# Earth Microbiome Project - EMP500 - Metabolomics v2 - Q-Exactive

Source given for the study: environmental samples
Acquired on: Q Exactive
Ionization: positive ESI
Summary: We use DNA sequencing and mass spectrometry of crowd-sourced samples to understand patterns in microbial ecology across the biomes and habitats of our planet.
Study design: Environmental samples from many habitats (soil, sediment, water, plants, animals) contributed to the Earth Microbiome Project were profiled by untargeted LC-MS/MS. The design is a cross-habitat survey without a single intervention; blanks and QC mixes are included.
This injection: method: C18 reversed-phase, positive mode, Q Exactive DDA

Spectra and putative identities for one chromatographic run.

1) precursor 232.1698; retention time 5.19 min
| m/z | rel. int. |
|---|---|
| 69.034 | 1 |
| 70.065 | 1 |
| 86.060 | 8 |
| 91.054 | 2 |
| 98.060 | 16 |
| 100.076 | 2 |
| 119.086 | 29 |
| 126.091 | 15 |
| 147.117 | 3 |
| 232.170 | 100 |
Ion formula C15H22NO+; adduct and structure open. Likely class: Benzene and substituted derivatives. (p = 1.00).
Peak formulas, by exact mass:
- 86.060: C4H8NO+ loss of C11H14
- 91.054: C7H7+ loss of C8H15NO
- 98.060: C5H8NO+ loss of C10H14
- 100.076: C5H10NO+ loss of C10H12
- 119.086: C9H11+ loss of C6H11NO
- 126.091: C7H12NO+ loss of C8H10
- 147.117: C11H15+ loss of C4H7NO
- 232.170: precursor

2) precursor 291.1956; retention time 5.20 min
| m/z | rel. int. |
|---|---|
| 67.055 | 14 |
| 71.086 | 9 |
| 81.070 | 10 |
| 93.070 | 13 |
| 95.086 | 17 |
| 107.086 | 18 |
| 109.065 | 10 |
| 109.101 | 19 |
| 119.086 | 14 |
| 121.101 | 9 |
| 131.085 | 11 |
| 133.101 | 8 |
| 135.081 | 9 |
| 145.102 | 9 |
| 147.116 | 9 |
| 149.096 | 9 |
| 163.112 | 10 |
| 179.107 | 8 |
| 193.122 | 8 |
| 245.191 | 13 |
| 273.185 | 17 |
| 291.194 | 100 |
Ion formula C18H27O3+; adduct and structure open. (p = 0.99).
Peak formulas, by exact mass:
- 67.055: C5H7+
- 71.086: C5H11+
- 81.070: C6H9+
- 93.070: C7H9+ loss of C11H18O3
- 95.086: C7H11+ loss of C11H16O3
- 107.086: C8H11+ loss of C10H16O3
- 109.065: C7H9O+ loss of C11H18O2
- 109.101: C8H13+ loss of C10H14O3
- 119.086: C9H11+ loss of C9H16O3
- 121.101: C9H13+ loss of C9H14O3
- 131.085: C10H11+ loss of C8H16O3
- 133.101: C10H13+ loss of C8H14O3
- 135.081: C9H11O+ loss of C9H16O2
- 145.102: C11H13+ loss of C7H14O3
- 147.116: C11H15+ loss of C7H12O3
- 149.096: C10H13O+ loss of C8H14O2
- 163.112: C11H15O+ loss of C7H12O2
- 179.107: C11H15O2+ loss of C7H12O
- 193.122: C12H17O2+ loss of C6H10O
- 245.191: C17H25O+ loss of CH2O2
- 273.185: C18H25O2+ loss of H2O
- 291.194: precursor

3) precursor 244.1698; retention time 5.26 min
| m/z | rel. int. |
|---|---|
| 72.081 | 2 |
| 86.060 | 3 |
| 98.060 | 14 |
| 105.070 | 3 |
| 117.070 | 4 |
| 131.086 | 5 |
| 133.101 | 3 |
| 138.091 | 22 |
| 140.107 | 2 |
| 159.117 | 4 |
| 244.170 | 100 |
Tentative composition C16H22NO+. (p = 0.88).
Peak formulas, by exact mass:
- 72.081: C4H10N+ loss of C12H12O
- 86.060: C4H8NO+ loss of C12H14
- 98.060: C5H8NO+ loss of C11H14
- 105.070: C8H9+ loss of C8H13NO
- 117.070: C9H9+ loss of C7H13NO
- 131.086: C10H11+ loss of C6H11NO
- 133.101: C10H13+ loss of C6H9NO
- 138.091: C8H12NO+ loss of C8H10
- 140.107: C8H14NO+ loss of C8H8
- 159.117: C12H15+ loss of C4H7NO
- 244.170: precursor

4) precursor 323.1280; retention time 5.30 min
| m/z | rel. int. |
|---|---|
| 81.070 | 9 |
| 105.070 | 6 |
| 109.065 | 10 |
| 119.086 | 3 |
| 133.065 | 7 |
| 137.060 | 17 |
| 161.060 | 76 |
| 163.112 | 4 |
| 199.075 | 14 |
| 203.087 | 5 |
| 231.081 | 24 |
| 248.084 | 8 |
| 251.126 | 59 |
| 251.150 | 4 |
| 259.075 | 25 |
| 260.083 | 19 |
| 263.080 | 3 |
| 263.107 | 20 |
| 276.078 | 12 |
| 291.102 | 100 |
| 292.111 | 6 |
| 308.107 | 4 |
Ion formula C20H19O4+; adduct and structure open. (p = 1.00).
Peak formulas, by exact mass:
- 81.070: C6H9+
- 105.070: C8H9+
- 109.065: C7H9O+
- 133.065: C9H9O+ loss of C11H10O3
- 137.060: C8H9O2+ loss of C12H10O2
- 161.060: C10H9O2+ loss of C10H10O2
- 199.075: C13H11O2+ loss of C7H8O2
- 203.087: C16H11+ loss of C4H8O4
- 231.081: C17H11O+ loss of C3H8O3
- 259.075: C18H11O2+ loss of C2H8O2
- 260.083: C18H12O2+•
- 263.107: C18H15O2+ loss of C2H4O2
- 276.078: C18H12O3+•
- 291.102: C19H15O3+ loss of CH4O

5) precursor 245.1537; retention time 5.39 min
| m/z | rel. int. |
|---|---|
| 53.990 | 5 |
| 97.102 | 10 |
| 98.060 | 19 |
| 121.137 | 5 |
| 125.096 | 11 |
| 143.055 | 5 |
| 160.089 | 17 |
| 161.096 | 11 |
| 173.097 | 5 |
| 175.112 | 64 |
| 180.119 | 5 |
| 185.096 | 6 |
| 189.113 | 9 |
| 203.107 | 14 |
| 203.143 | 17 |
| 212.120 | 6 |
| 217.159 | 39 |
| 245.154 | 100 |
Ion formula C16H21O2+; adduct and structure open. (p = 0.99).
Structure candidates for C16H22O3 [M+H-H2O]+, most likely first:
- 0.17 COc1cc2c(cc1C)C(O)(C(C)C)C(=O)CC2C (in silico)
- 0.11 COc1cc2c(cc1C)C(C(C)C)CC(=O)C2(C)O
- 0.03 COc1cc(C(C)C)c2c(c1C)C(=O)C(C)(C)C2O
- 0.69 not listed
Peak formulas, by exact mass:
- 97.102: C7H13+ loss of C9H8O2
- 125.096: C8H13O+ loss of C8H8O
- 160.089: C11H12O+•
- 161.096: C11H13O+ loss of C5H8O
- 173.097: C12H13O+ loss of C4H8O
- 175.112: C12H15O+ loss of C4H6O
- 185.096: C13H13O+ loss of C3H8O
- 203.107: C13H15O2+ loss of C3H6
- 203.143: C14H19O+ loss of C2H2O
- 217.159: C15H21O+ loss of CO
- 245.154: precursor

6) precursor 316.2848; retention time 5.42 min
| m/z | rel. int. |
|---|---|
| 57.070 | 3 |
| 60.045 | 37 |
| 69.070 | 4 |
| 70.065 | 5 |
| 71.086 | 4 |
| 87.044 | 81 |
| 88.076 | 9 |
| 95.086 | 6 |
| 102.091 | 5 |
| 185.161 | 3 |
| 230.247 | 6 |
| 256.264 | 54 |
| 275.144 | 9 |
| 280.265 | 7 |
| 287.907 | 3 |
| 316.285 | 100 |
C18H38NO3+; most likely C18H37NO3 as [M+H]+. No structure assigned. (p = 0.90).
Structure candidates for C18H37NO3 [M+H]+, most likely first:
- 0.22 2-[dodecyl(2-hydroxyethyl)amino]ethyl acetate, CCCCCCCCCCCCN(CCO)CCOC(C)=O
- 0.78 not listed
Peak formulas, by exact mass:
- 57.070: C4H9+
- 60.045: C2H6NO+
- 69.070: C5H9+
- 70.065: C4H8N+
- 71.086: C5H11+
- 87.044: C4H7O2+
- 88.076: C4H10NO+
- 95.086: C7H11+
- 102.091: C5H12NO+
- 256.264: C16H34NO+ loss of C2H4O2
- 280.265: C18H34NO+ loss of 2 H2O
- 316.285: precursor

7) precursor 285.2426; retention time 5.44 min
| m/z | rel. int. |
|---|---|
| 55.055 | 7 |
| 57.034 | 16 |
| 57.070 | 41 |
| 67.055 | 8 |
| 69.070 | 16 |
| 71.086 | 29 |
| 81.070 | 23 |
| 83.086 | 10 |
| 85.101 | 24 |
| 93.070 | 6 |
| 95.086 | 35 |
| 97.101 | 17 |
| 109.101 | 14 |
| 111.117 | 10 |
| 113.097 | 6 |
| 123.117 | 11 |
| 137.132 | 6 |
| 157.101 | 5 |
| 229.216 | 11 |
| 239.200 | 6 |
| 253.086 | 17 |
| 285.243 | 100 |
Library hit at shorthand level: MG 14:0 | C17H34O4 | [M+H-H2O]+. Class: monoacylglycerol.
Peak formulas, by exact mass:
- 55.055: C4H7+
- 57.034: C3H5O+
- 57.070: C4H9+
- 67.055: C5H7+
- 69.070: C5H9+
- 71.086: C5H11+
- 81.070: C6H9+
- 83.086: C6H11+
- 85.101: C6H13+
- 93.070: C7H9+ loss of C10H24O3
- 95.086: C7H11+ loss of C10H22O3
- 97.101: C7H13+ loss of C10H20O3
- 109.101: C8H13+ loss of C9H20O3
- 111.117: C8H15+ loss of C9H18O3
- 123.117: C9H15+ loss of C8H18O3
- 137.132: C10H17+ loss of C7H16O3
- 229.216: C14H29O2+ loss of C3H4O
- 285.243: precursor

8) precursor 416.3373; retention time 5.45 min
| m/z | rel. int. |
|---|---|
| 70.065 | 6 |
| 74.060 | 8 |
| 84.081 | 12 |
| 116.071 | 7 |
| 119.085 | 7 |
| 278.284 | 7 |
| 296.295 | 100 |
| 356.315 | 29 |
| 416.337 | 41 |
Tentative composition C23H46NO5+. (p = 0.74).
Peak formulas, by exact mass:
- 70.065: C4H8N+
- 74.060: C3H8NO+
- 84.081: C5H10N+
- 116.071: C5H10NO2+
- 119.085: C9H11+
- 278.284: C19H36N+ loss of C4H10O5
- 296.295: C19H38NO+ loss of C4H8O4
- 356.315: C21H42NO3+ loss of C2H4O2
- 416.337: precursor

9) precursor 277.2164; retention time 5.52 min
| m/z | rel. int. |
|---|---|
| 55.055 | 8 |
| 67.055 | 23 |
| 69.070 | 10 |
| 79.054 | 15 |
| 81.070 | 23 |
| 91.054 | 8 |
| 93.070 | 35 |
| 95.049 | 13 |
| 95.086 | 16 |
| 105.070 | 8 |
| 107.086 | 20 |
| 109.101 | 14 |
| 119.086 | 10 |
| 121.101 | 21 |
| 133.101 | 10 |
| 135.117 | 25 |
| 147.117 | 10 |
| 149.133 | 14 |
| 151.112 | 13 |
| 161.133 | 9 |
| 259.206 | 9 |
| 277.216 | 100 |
Ion formula C18H29O2+; adduct and structure open. (p = 1.00).
Peak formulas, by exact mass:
- 55.055: C4H7+
- 67.055: C5H7+
- 69.070: C5H9+
- 79.054: C6H7+ loss of C12H22O2
- 81.070: C6H9+ loss of C12H20O2
- 91.054: C7H7+ loss of C11H22O2
- 93.070: C7H9+ loss of C11H20O2
- 95.049: C6H7O+ loss of C12H22O
- 95.086: C7H11+ loss of C11H18O2
- 105.070: C8H9+ loss of C10H20O2
- 107.086: C8H11+ loss of C10H18O2
- 109.101: C8H13+ loss of C10H16O2
- 119.086: C9H11+ loss of C9H18O2
- 121.101: C9H13+ loss of C9H16O2
- 133.101: C10H13+ loss of C8H16O2
- 135.117: C10H15+ loss of C8H14O2
- 147.117: C11H15+ loss of C7H14O2
- 149.133: C11H17+ loss of C7H12O2
- 151.112: C10H15O+ loss of C8H14O
- 161.133: C12H17+ loss of C6H12O2
- 259.206: C18H27O+ loss of H2O
- 277.216: precursor

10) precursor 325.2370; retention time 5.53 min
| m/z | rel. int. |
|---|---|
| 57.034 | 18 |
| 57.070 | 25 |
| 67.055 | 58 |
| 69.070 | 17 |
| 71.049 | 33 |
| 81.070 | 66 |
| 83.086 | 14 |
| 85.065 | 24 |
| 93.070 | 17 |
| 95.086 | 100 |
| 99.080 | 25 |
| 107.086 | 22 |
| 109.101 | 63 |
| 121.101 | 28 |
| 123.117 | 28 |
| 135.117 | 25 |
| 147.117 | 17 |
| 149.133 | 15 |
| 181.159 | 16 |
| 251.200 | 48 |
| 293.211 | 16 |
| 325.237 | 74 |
Ion formula C19H33O4+; adduct and structure open. (p = 1.00).
Peak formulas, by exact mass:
- 57.034: C3H5O+
- 57.070: C4H9+
- 67.055: C5H7+
- 69.070: C5H9+
- 71.049: C4H7O+
- 81.070: C6H9+
- 83.086: C6H11+
- 85.065: C5H9O+
- 93.070: C7H9+
- 95.086: C7H11+
- 99.080: C6H11O+
- 107.086: C8H11+
- 109.101: C8H13+
- 121.101: C9H13+
- 123.117: C9H15+
- 135.117: C10H15+ loss of C9H18O4
- 147.117: C11H15+ loss of C8H18O4
- 149.133: C11H17+ loss of C8H16O4
- 181.159: C12H21O+ loss of C7H12O3
- 251.200: C16H27O2+ loss of C3H6O2
- 293.211: C18H29O3+ loss of CH4O
- 325.237: precursor

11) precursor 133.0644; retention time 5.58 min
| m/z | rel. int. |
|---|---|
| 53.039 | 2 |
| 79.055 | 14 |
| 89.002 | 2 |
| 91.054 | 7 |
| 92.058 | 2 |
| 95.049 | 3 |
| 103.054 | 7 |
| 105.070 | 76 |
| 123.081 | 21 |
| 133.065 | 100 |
Ion formula C9H9O+; adduct and structure open. Likely class: Benzene and substituted derivatives. (p = 1.00).
Peak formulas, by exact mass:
- 79.055: C6H7+ loss of C3H2O
- 91.054: C7H7+ loss of C2H2O
- 95.049: C6H7O+ loss of C3H2
- 103.054: C8H7+ loss of CH2O
- 105.070: C8H9+ loss of CO
- 133.065: precursor

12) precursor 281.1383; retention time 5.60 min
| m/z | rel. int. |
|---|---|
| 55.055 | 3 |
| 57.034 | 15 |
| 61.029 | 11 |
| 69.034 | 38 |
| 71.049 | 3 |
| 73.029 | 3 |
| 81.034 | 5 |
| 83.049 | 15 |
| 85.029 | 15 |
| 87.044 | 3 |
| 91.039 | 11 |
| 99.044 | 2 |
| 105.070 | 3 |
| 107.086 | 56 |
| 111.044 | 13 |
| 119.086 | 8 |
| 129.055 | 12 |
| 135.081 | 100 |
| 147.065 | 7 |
Ion formula C15H21O5+; adduct and structure open. (p = 1.00).
Structure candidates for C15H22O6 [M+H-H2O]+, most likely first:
- 0.27 Cc1ccc(C2OC(CO)C(O)C(C(O)CO)O2)cc1C
- 0.09 Cc1ccc(C2OCC(O)C(C(O)C(O)CO)O2)cc1C
- 0.07 Cc1ccc(C2OCC(O)C(C(O)C(O)CO)O2)c(C)c1
- 0.57 not listed
Peak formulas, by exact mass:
- 57.034: C3H5O+
- 61.029: C2H5O2+
- 69.034: C4H5O+
- 81.034: C5H5O+
- 83.049: C5H7O+ loss of C10H14O4
- 85.029: C4H5O2+ loss of C11H16O3
- 91.039: C3H7O3+ loss of C12H14O2
- 107.086: C8H11+ loss of C7H10O5
- 111.044: C6H7O2+ loss of C9H14O3
- 119.086: C9H11+ loss of C6H10O5
- 129.055: C6H9O3+ loss of C9H12O2
- 135.081: C9H11O+ loss of C6H10O4
- 147.065: C6H11O4+ loss of C9H10O

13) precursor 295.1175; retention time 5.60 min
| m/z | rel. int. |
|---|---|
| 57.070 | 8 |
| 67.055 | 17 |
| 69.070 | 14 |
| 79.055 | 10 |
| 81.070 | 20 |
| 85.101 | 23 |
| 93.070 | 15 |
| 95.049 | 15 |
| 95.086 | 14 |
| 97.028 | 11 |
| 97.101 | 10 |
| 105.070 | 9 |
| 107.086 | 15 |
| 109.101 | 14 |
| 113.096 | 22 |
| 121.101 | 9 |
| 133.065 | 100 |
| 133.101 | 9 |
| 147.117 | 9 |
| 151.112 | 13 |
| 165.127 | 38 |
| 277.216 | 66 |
Ion formula C15H19O6+; adduct and structure open. (p = 0.95).
Peak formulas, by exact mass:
- 57.070: C4H9+
- 67.055: C5H7+
- 69.070: C5H9+
- 79.055: C6H7+
- 81.070: C6H9+
- 85.101: C6H13+
- 93.070: C7H9+
- 95.049: C6H7O+
- 95.086: C7H11+
- 97.028: C5H5O2+ loss of C10H14O4
- 97.101: C7H13+ loss of C8H6O6
- 105.070: C8H9+ loss of C7H10O6
- 107.086: C8H11+ loss of C7H8O6
- 109.101: C8H13+ loss of C7H6O6
- 113.096: C7H13O+ loss of C8H6O5
- 121.101: C9H13+ loss of C6H6O6
- 133.065: C9H9O+ loss of C6H10O5
- 133.101: C10H13+ loss of C5H6O6
- 147.117: C11H15+ loss of C4H4O6
- 151.112: C10H15O+ loss of C5H4O5
- 165.127: C11H17O+ loss of C4H2O5

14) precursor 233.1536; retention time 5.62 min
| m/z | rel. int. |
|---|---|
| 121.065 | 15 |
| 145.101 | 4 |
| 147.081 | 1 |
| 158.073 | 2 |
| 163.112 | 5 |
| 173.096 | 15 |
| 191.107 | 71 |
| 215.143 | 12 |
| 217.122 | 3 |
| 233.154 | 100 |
Ion formula C15H21O2+; adduct and structure open. (p = 1.00).
Peak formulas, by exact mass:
- 121.065: C8H9O+ loss of C7H12O
- 145.101: C11H13+ loss of C4H8O2
- 163.112: C11H15O+ loss of C4H6O
- 173.096: C12H13O+ loss of C3H8O
- 191.107: C12H15O2+ loss of C3H6
- 215.143: C15H19O+ loss of H2O
- 217.122: C14H17O2+ loss of CH4
- 233.154: precursor

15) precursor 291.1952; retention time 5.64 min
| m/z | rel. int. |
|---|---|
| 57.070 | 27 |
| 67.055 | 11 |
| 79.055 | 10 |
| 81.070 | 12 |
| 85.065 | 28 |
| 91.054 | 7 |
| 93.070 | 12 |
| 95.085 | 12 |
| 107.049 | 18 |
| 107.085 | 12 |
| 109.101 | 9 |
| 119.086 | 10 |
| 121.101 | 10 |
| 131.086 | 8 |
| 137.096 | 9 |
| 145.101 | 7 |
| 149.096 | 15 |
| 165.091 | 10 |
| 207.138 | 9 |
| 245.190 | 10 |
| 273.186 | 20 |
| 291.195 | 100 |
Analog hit: FA 18:4 | [M+H]+ | delta +13.9793 | +O -H2. Likely C18H26O3, observed as [M+H]+. Most simply CH2 oxidized to a carbonyl, position undetermined. The link is tentative.
Peak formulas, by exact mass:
- 57.070: C4H9+
- 67.055: C5H7+
- 79.055: C6H7+
- 81.070: C6H9+
- 85.065: C5H9O+
- 91.054: C7H7+
- 93.070: C7H9+ loss of C11H18O3
- 95.085: C7H11+ loss of C11H16O3
- 107.049: C7H7O+ loss of C11H20O2
- 107.085: C8H11+ loss of C10H16O3
- 109.101: C8H13+ loss of C10H14O3
- 119.086: C9H11+ loss of C9H16O3
- 121.101: C9H13+ loss of C9H14O3
- 131.086: C10H11+ loss of C8H16O3
- 137.096: C9H13O+ loss of C9H14O2
- 145.101: C11H13+ loss of C7H14O3
- 149.096: C10H13O+ loss of C8H14O2
- 165.091: C10H13O2+ loss of C8H14O
- 207.138: C13H19O2+ loss of C5H8O
- 273.186: C18H25O2+ loss of H2O
- 291.195: precursor

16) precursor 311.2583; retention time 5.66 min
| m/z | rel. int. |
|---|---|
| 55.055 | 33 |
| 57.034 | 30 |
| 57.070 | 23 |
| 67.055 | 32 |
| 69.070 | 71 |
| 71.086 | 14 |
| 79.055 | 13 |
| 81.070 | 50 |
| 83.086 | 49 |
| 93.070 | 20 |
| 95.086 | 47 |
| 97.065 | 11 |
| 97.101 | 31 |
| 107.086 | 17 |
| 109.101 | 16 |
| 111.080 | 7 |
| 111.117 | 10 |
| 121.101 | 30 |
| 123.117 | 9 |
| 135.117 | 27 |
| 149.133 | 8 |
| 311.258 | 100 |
Ion formula C19H35O3+; adduct and structure open. Likely class: Glycerolipids. May be an in-source fragment. (p = 1.00).
Peak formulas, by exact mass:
- 55.055: C4H7+
- 57.034: C3H5O+
- 57.070: C4H9+
- 67.055: C5H7+
- 69.070: C5H9+
- 71.086: C5H11+
- 79.055: C6H7+
- 81.070: C6H9+
- 83.086: C6H11+
- 93.070: C7H9+
- 95.086: C7H11+
- 97.065: C6H9O+
- 97.101: C7H13+
- 107.086: C8H11+
- 109.101: C8H13+
- 111.080: C7H11O+
- 111.117: C8H15+
- 121.101: C9H13+ loss of C10H22O3
- 123.117: C9H15+ loss of C10H20O3
- 135.117: C10H15+ loss of C9H20O3
- 149.133: C11H17+ loss of C8H18O3
- 311.258: precursor

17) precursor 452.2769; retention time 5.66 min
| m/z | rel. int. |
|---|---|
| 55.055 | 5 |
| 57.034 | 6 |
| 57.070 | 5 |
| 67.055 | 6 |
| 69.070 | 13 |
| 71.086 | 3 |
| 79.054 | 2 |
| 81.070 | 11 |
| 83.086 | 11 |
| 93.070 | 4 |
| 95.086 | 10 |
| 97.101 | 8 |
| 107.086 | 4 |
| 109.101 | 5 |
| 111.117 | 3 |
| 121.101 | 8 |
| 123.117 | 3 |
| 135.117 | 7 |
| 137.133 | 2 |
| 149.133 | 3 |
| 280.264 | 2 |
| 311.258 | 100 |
Fragments are those of a lysophosphatidylethanolamine. Mass fits LPE 16:1, C21H42NO7P, as [M+H]+.
Peak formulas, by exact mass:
- 55.055: C4H7+
- 57.034: C3H5O+
- 57.070: C4H9+
- 67.055: C5H7+
- 69.070: C5H9+
- 81.070: C6H9+
- 83.086: C6H11+
- 95.086: C7H11+
- 97.101: C7H13+
- 107.086: C8H11+
- 109.101: C8H13+
- 121.101: C9H13+
- 135.117: C10H15+
- 311.258: C19H35O3+ loss of C2H8NO4P

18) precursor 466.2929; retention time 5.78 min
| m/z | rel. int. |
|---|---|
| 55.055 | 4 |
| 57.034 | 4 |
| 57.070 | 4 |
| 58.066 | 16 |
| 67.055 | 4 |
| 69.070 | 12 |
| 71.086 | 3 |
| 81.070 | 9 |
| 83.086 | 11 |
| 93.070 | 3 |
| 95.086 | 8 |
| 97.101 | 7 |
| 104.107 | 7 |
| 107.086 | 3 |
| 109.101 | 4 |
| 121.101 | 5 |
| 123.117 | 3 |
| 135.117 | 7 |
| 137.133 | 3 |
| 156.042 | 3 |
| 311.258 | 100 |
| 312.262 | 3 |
Lipid LPE 17:1 (C22H44NO7P, [M+H]+); chains and positions are not fixed. (p = 0.94).
Peak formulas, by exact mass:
- 58.066: C3H8N+
- 67.055: C5H7+
- 69.070: C5H9+
- 81.070: C6H9+
- 83.086: C6H11+
- 95.086: C7H11+
- 97.101: C7H13+
- 104.107: C5H14NO+
- 109.101: C8H13+
- 121.101: C9H13+
- 135.117: C10H15+
- 311.258: C19H35O3+ loss of C3H10NO4P

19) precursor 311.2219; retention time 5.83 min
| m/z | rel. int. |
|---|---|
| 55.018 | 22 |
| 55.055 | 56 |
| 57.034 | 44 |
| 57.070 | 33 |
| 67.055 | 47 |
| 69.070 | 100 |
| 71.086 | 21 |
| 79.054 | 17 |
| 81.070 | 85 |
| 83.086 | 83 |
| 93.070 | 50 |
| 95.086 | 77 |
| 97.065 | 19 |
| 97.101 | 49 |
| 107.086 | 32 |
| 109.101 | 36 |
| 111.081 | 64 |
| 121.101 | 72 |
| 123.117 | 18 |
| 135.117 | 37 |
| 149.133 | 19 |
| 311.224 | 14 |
Ion formula C18H31O4+; adduct and structure open. (p = 1.00).
Peak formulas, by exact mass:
- 55.018: C3H3O+
- 55.055: C4H7+
- 57.034: C3H5O+
- 57.070: C4H9+
- 67.055: C5H7+
- 69.070: C5H9+
- 71.086: C5H11+
- 79.054: C6H7+
- 81.070: C6H9+
- 83.086: C6H11+
- 93.070: C7H9+
- 95.086: C7H11+
- 97.065: C6H9O+
- 97.101: C7H13+
- 107.086: C8H11+
- 109.101: C8H13+
- 111.081: C7H11O+
- 121.101: C9H13+ loss of C9H18O4
- 123.117: C9H15+ loss of C9H16O4
- 135.117: C10H15+ loss of C8H16O4
- 149.133: C11H17+ loss of C7H14O4
- 311.224: precursor

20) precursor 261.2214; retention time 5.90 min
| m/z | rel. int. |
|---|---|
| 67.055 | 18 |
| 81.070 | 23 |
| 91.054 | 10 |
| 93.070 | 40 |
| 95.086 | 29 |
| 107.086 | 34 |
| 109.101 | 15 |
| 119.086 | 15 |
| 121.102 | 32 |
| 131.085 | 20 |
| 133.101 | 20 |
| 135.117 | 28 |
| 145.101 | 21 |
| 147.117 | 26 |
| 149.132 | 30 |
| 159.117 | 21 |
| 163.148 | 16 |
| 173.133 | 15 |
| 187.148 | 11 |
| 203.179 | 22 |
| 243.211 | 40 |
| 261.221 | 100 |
Ion formula C18H29O+; adduct and structure open. (p = 1.00).
Peak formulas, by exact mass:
- 67.055: C5H7+ loss of C13H22O
- 81.070: C6H9+ loss of C12H20O
- 91.054: C7H7+ loss of C11H22O
- 93.070: C7H9+ loss of C11H20O
- 95.086: C7H11+ loss of C11H18O
- 107.086: C8H11+ loss of C10H18O
- 109.101: C8H13+ loss of C10H16O
- 119.086: C9H11+ loss of C9H18O
- 121.102: C9H13+ loss of C9H16O
- 131.085: C10H11+ loss of C8H18O
- 133.101: C10H13+ loss of C8H16O
- 135.117: C10H15+ loss of C8H14O
- 145.101: C11H13+ loss of C7H16O
- 147.117: C11H15+ loss of C7H14O
- 149.132: C11H17+ loss of C7H12O
- 159.117: C12H15+ loss of C6H14O
- 163.148: C12H19+ loss of C6H10O
- 173.133: C13H17+ loss of C5H12O
- 187.148: C14H19+ loss of C4H10O
- 203.179: C15H23+ loss of C3H6O
- 243.211: C18H27+ loss of H2O
- 261.221: precursor

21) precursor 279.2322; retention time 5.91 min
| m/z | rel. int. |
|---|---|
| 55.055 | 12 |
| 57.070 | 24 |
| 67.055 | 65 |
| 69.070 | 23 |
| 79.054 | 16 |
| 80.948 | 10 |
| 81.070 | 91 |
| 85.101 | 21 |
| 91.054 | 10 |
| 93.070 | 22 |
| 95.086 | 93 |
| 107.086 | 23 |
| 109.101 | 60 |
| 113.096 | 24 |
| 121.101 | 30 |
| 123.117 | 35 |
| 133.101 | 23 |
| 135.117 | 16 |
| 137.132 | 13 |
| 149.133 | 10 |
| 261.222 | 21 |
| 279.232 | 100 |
Ion formula C18H31O2+; adduct and structure open. (p = 1.00).
Peak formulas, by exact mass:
- 55.055: C4H7+
- 57.070: C4H9+
- 67.055: C5H7+
- 69.070: C5H9+
- 79.054: C6H7+
- 81.070: C6H9+ loss of C12H22O2
- 85.101: C6H13+ loss of C12H18O2
- 91.054: C7H7+ loss of C11H24O2
- 93.070: C7H9+ loss of C11H22O2
- 95.086: C7H11+ loss of C11H20O2
- 107.086: C8H11+ loss of C10H20O2
- 109.101: C8H13+ loss of C10H18O2
- 113.096: C7H13O+ loss of C11H18O
- 121.101: C9H13+ loss of C9H18O2
- 123.117: C9H15+ loss of C9H16O2
- 133.101: C10H13+ loss of C8H18O2
- 135.117: C10H15+ loss of C8H16O2
- 137.132: C10H17+ loss of C8H14O2
- 149.133: C11H17+ loss of C7H14O2
- 261.222: C18H29O+ loss of H2O
- 279.232: precursor

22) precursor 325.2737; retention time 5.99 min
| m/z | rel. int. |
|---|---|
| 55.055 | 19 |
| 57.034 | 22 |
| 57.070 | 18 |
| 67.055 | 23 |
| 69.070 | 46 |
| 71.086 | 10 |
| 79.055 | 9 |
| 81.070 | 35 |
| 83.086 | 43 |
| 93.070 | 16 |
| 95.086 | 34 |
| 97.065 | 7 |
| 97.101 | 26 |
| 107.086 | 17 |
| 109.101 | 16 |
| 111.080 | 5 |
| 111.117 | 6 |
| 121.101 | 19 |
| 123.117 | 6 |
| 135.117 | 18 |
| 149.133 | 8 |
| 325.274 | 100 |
C20H37O3+; most likely C20H38O4 as [M+H-H2O]+. No structure assigned. Likely class: Glycerolipids. (p = 0.91).
Peak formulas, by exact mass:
- 55.055: C4H7+
- 57.034: C3H5O+
- 57.070: C4H9+
- 67.055: C5H7+
- 69.070: C5H9+
- 71.086: C5H11+
- 79.055: C6H7+
- 81.070: C6H9+
- 83.086: C6H11+
- 93.070: C7H9+
- 95.086: C7H11+
- 97.065: C6H9O+
- 97.101: C7H13+
- 107.086: C8H11+
- 109.101: C8H13+
- 111.080: C7H11O+
- 111.117: C8H15+
- 121.101: C9H13+
- 123.117: C9H15+
- 135.117: C10H15+ loss of C10H22O3
- 149.133: C11H17+ loss of C9H20O3
- 325.274: precursor

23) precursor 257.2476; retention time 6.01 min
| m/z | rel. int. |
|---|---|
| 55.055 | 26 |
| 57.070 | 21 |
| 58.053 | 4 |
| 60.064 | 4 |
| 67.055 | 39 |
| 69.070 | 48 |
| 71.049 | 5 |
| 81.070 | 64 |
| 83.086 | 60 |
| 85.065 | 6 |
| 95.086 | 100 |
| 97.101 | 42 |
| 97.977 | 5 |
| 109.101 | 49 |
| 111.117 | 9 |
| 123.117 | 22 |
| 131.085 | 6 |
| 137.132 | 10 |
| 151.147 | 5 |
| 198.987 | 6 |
Ion formula C16H33O2+; adduct and structure open. Likely class: Fatty Acyls. (p = 1.00).
Structure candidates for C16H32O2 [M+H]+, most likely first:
- 0.09 16-hydroxyhexadecan-2-one, CC(=O)CCCCCCCCCCCCCCO
- 0.08 OCCCCCCC=CCCCCCCCCO (in silico)
- 0.83 not listed
Peak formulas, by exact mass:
- 55.055: C4H7+
- 57.070: C4H9+
- 67.055: C5H7+ loss of C11H26O2
- 69.070: C5H9+ loss of C11H24O2
- 71.049: C4H7O+ loss of C12H26O
- 81.070: C6H9+ loss of C10H24O2
- 83.086: C6H11+ loss of C10H22O2
- 85.065: C5H9O+ loss of C11H24O
- 95.086: C7H11+ loss of C9H22O2
- 97.101: C7H13+ loss of C9H20O2
- 109.101: C8H13+ loss of C8H20O2
- 111.117: C8H15+ loss of C8H18O2
- 123.117: C9H15+ loss of C7H18O2
- 137.132: C10H17+ loss of C6H16O2

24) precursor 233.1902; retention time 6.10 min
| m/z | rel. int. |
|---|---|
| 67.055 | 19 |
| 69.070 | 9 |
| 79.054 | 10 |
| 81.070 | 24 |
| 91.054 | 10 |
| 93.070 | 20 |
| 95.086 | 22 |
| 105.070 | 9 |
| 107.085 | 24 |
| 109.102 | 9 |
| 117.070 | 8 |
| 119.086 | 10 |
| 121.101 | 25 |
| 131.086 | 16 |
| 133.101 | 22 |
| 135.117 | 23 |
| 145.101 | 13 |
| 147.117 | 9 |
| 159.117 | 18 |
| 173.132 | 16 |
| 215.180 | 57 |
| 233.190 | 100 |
Ion formula C16H25O+; adduct and structure open. (p = 1.00).
Peak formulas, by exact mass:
- 67.055: C5H7+ loss of C11H18O
- 69.070: C5H9+ loss of C11H16O
- 79.054: C6H7+ loss of C10H18O
- 81.070: C6H9+ loss of C10H16O
- 91.054: C7H7+ loss of C9H18O
- 93.070: C7H9+ loss of C9H16O
- 95.086: C7H11+ loss of C9H14O
- 105.070: C8H9+ loss of C8H16O
- 107.085: C8H11+ loss of C8H14O
- 109.102: C8H13+ loss of C8H12O
- 117.070: C9H9+ loss of C7H16O
- 119.086: C9H11+ loss of C7H14O
- 121.101: C9H13+ loss of C7H12O
- 131.086: C10H11+ loss of C6H14O
- 133.101: C10H13+ loss of C6H12O
- 135.117: C10H15+ loss of C6H10O
- 145.101: C11H13+ loss of C5H12O
- 147.117: C11H15+ loss of C5H10O
- 159.117: C12H15+ loss of C4H10O
- 173.132: C13H17+ loss of C3H8O
- 215.180: C16H23+ loss of H2O
- 233.190: precursor

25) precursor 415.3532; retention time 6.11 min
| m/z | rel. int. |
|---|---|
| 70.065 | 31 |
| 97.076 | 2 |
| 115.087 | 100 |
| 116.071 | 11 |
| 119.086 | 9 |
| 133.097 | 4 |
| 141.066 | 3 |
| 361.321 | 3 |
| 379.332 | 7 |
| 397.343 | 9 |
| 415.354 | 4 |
C23H47N2O4+; most likely C23H46N2O4 as [M+H]+. No structure assigned. Likely class: Carboxylic acids and derivatives. (p = 1.00).
Structure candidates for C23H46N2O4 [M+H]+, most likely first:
- 0.19 3-hydroxyoctadecanoyl ornithine, CCCCCCCCCCCCCCCC(O)CC(=O)NC(CCCN)C(=O)O
- 0.81 not listed
Peak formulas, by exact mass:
- 70.065: C4H8N+
- 115.087: C5H11N2O+
- 116.071: C5H10NO2+
- 119.086: C9H11+
- 379.332: C23H43N2O2+ loss of 2 H2O
- 397.343: C23H45N2O3+ loss of H2O
- 415.354: precursor
